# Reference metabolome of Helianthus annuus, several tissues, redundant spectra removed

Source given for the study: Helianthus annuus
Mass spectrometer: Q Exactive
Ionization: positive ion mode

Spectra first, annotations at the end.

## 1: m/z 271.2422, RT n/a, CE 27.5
271.2422 / 999 C20H31+ precursor
81.0706 / 316 C6H9+
95.0861 / 315 C7H11+
107.0860 / 249 C8H11+
93.0705 / 239 C7H9+
121.1015 / 228 C9H13+
105.0704 / 226 C8H9+
109.1016 / 222 C8H13+
175.1484 / 216 C13H19+ (C7H12 lost)
119.0859 / 199 C9H11+
201.1638 / 159 C15H21+ (C5H10 lost)
215.1796 / 157 C16H23+ (C4H8 lost)
161.1327 / 151 C12H17+
133.1013 / 139 C10H13+
149.1326 / 134 C11H17+
67.0551 / 133 C5H7+
69.0707 / 128 C5H9+
135.1170 / 126 C10H15+
## 2: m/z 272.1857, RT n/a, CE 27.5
272.1857 / 999 C14H26NO4+ precursor
228.1596 / 871 C12H22NO3+ (C2H4O lost)
210.1491 / 387 C12H20NO2+ (C2H6O2 lost)
132.0446 / 356 C8H6NO+
72.0452 / 194 C3H6NO+
254.1753 / 188 C14H24NO3+ (H2O lost)
81.0706 / 159 C6H9+
70.0659 / 137 C4H8N+
211.1329 / 136 C12H19O3+ (C2H7NO lost)
62.0609 / 128 C2H8NO+
150.0552 / 120
218.0816 / 111
55.0551 / 110 C4H7+
100.0762 / 102 C5H10NO+
79.0550 / 99 C6H7+
120.0447 / 95 C7H6NO+
67.0551 / 93 C5H7+
98.0605 / 92 C5H8NO+
## 3: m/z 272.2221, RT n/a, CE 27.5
145.1017 / 999 C11H13+
125.0963 / 883 C8H13O+
107.0861 / 793 C8H11+
105.0704 / 727 C8H9+
95.0860 / 682 C7H11+
81.0705 / 568 C6H9+
201.1635 / 520 C15H21+ (H9NO3 lost)
166.0736 / 440
119.0859 / 428 C9H11+
83.0498 / 421 C5H7O+
131.0859 / 369 C10H11+
67.0551 / 333 C5H7+
219.1735 / 328
55.0551 / 324 C4H7+
159.1172 / 322 C12H15+
109.1012 / 273 C8H13+
79.0550 / 270 C6H7+
212.0790 / 270
## 4: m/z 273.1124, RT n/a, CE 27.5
173.0235 / 999
273.1125 / 541 C16H17O4+ precursor
215.0705 / 439 C13H11O3+ (C3H6O lost)
97.0654 / 436 C6H9O+
241.0862 / 431 C15H13O3+ (CH4O lost)
79.0550 / 399 C6H7+
177.0548 / 309 C10H9O3+ (C6H8O lost)
81.0706 / 188 C6H9+
133.0285 / 177 C8H5O2+
162.0314 / 154 C9H6O3+•
163.0393 / 146 C9H7O3+
95.0861 / 135 C7H11+
69.0707 / 118 C5H9+
71.0500 / 118 C4H7O+
107.0860 / 105 C8H11+
67.0551 / 103 C5H7+
195.0808 / 103 C14H11O+ (C2H6O3 lost)
147.0443 / 93 C9H7O2+
## 5: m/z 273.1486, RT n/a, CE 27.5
273.1489 / 999 C17H21O3+ precursor
215.1069 / 271 C14H15O2+ (C3H6O lost)
185.0962 / 111 C13H13O+ (C4H8O2 lost)
213.0911 / 108 C14H13O2+ (C3H8O lost)
201.0909 / 75 C13H13O2+ (C4H8O lost)
255.1385 / 69 C17H19O2+ (H2O lost)
187.0755 / 65 C12H11O2+ (C5H10O lost)
175.0759 / 59 C11H11O2+ (C6H10O lost)
189.0909 / 59 C12H13O2+ (C5H8O lost)
217.0857 / 56 C13H13O3+ (C4H8 lost)
157.1015 / 55 C12H13+
230.1302 / 53 C15H18O2+•
227.1428 / 48 C16H19O+ (CH2O2 lost)
161.0595 / 47 C10H9O2+
187.1119 / 43 C13H15O+ (C4H6O2 lost)
199.0756 / 42 C13H11O2+ (C4H10O lost)
231.1016 / 42 C14H15O3+ (C3H6 lost)
229.1229 / 37 C15H17O2+ (C2H4O lost)
## 6: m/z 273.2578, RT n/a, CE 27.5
163.1484 / 999 C12H19+
273.2580 / 504 C20H33+ precursor
149.1328 / 454 C11H17+
107.0861 / 400 C8H11+
69.0708 / 400 C5H9+
81.0707 / 342 C6H9+
95.0861 / 316 C7H11+
121.1015 / 282 C9H13+
109.1015 / 243 C8H13+
93.0705 / 222 C7H9+
135.1172 / 150 C10H15+
119.0859 / 139 C9H11+
191.1797 / 130 C14H23+ (C6H10 lost)
177.1646 / 125 C13H21+ (C7H12 lost)
133.1012 / 118 C10H13+
55.0551 / 116 C4H7+
203.1797 / 114 C15H23+ (C5H10 lost)
217.1941 / 108
## 7: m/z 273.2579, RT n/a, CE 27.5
273.2579 / 999 C20H33+ precursor
95.0862 / 991 C7H11+
81.0706 / 905 C6H9+
109.1017 / 598 C8H13+
107.0860 / 547 C8H11+
149.1328 / 527 C11H17+
93.0705 / 416 C7H9+
163.1484 / 395 C12H19+
67.0551 / 378 C5H7+
121.1016 / 369 C9H13+
69.0707 / 346 C5H9+
156.0424 / 286
135.1171 / 279 C10H15+
123.1172 / 273 C9H15+
105.0705 / 257 C8H9+
133.1015 / 222 C10H13+
177.1642 / 208 C13H21+ (C7H12 lost)
119.0860 / 194 C9H11+
## 8: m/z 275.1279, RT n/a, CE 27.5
169.1016 / 999 C13H13+
197.0964 / 999 C14H13O+ (C2H6O3 lost)
215.1069 / 897 C14H15O2+ (C2H4O2 lost)
243.1023 / 740 C15H15O3+ (CH4O lost)
275.1277 / 609 C16H19O4+ precursor
155.0859 / 566 C12H11+
154.0779 / 459 C12H10+•
187.1125 / 422 C13H15O+ (C3H4O3 lost)
225.0911 / 422 C15H13O2+ (CH6O2 lost)
105.0706 / 417 C8H9+
129.0701 / 380 C10H9+
143.0858 / 367 C11H11+
141.0701 / 361 C11H9+
91.0549 / 358 C7H7+
173.0960 / 342 C12H13O+
117.0702 / 322 C9H9+
201.0907 / 317 C13H13O2+ (C3H6O2 lost)
128.0623 / 308 C10H8+•

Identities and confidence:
1 (271.2422): The ion is C20H31+.
2 (272.1857): The ion is C14H26NO4+.
3 (272.2221): Ion C15H30NO3+, likely [M+NH4]+ of C15H26O3; structure open.
4 (273.1124): The ion is C16H17O4+.
5 (273.1486): The ion is C17H21O3+.
6 (273.2578): The ion is C20H33+.
7 (273.2579): The ion is C20H33+.
8 (275.1279): The ion is C16H19O4+.
